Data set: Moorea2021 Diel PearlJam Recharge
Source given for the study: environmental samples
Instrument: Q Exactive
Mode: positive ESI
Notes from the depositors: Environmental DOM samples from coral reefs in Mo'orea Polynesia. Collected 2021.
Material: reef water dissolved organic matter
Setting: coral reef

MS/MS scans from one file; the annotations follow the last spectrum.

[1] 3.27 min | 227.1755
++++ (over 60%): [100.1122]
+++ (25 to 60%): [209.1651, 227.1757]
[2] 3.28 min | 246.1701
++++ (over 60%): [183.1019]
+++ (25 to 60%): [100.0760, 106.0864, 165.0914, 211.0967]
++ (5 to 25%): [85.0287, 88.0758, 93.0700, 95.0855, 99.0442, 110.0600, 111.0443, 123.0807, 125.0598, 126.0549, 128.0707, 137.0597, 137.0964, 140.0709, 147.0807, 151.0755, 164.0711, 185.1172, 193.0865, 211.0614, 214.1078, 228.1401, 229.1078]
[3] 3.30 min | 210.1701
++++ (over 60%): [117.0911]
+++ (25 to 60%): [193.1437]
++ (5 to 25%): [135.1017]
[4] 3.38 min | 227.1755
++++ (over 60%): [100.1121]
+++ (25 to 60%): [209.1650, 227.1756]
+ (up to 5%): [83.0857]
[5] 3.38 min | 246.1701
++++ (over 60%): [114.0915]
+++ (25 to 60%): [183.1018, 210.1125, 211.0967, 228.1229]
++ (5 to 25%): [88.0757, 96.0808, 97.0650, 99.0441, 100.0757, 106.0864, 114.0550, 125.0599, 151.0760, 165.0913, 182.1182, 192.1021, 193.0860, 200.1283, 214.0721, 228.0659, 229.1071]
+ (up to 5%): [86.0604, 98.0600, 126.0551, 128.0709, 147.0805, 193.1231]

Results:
1 (227.1755): Ion formula C12H23N2O2+; adduct and structure open.
Peak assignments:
  100.1122 = C6H14N+
  209.1651 = C12H21N2O+ (H2O lost)
  227.1757 = precursor
2 (246.1701): Ion formula C12H24NO4+; adduct and structure open.
Peak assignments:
  85.0287 = C4H5O2+
  93.0700 = C7H9+
  95.0855 = C7H11+
  99.0442 = C5H7O2+
  111.0443 = C6H7O2+
  123.0807 = C8H11O+
  125.0598 = C7H9O2+
  137.0964 = C9H13O+
  147.0807 = C10H11O+ (C2H13NO3 lost)
  151.0755 = C9H11O2+ (C3H13NO2 lost)
  165.0914 = C10H13O2+ (C2H11NO2 lost)
  183.1019 = C10H15O3+ (C2H9NO lost)
  185.1172 = C10H17O3+ (C2H7NO lost)
3 (210.1701): Ion C9H24NO4+, likely [M+NH4]+ of C9H20O4; structure open. Class: Organooxygen compounds.
Peak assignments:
  117.0911 = C6H13O2+ (C3H11NO2 lost)
  135.1017 = C6H15O3+ (C3H9NO lost)
  193.1437 = C9H21O4+ (NH3 lost)
Ranked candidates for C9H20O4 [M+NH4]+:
  1-[2-(2-hydroxypropoxy)propoxy]propan-2-ol, CC(O)COCC(C)OCC(C)O, p=0.12
  3-[3-(3-hydroxypropoxy)propoxy]propan-1-ol, OCCCOCCCOCCCO, p=0.08
  none of these, p=0.80
4 (227.1755): Ion formula C12H23N2O2+; adduct and structure open.
Peak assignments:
  83.0857 = C6H11+
  100.1121 = C6H14N+
  209.1650 = C12H21N2O+ (H2O lost)
  227.1756 = precursor
5 (246.1701): Ion formula C12H24NO4+; adduct and structure open.
Peak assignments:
  86.0604 = C4H8NO+
  88.0757 = C4H10NO+
  96.0808 = C6H10N+
  97.0650 = C6H9O+
  98.0600 = C5H8NO+
  99.0441 = C5H7O2+
  100.0757 = C5H10NO+
  106.0864 = C4H12NO2+
  114.0550 = C5H8NO2+
  114.0915 = C6H12NO+
  125.0599 = C7H9O2+
  126.0551 = C6H8NO2+
  128.0709 = C6H10NO2+
  147.0805 = C10H11O+ (C2H13NO3 lost)
  151.0760 = C9H11O2+ (C3H13NO2 lost)
  165.0913 = C10H13O2+ (C2H11NO2 lost)
  182.1182 = C10H16NO2+ (C2H8O2 lost)
  183.1018 = C10H15O3+ (C2H9NO lost)
  193.1231 = C12H17O2+ (2 H2O + NH3 lost)
  200.1283 = C10H18NO3+ (C2H6O lost)
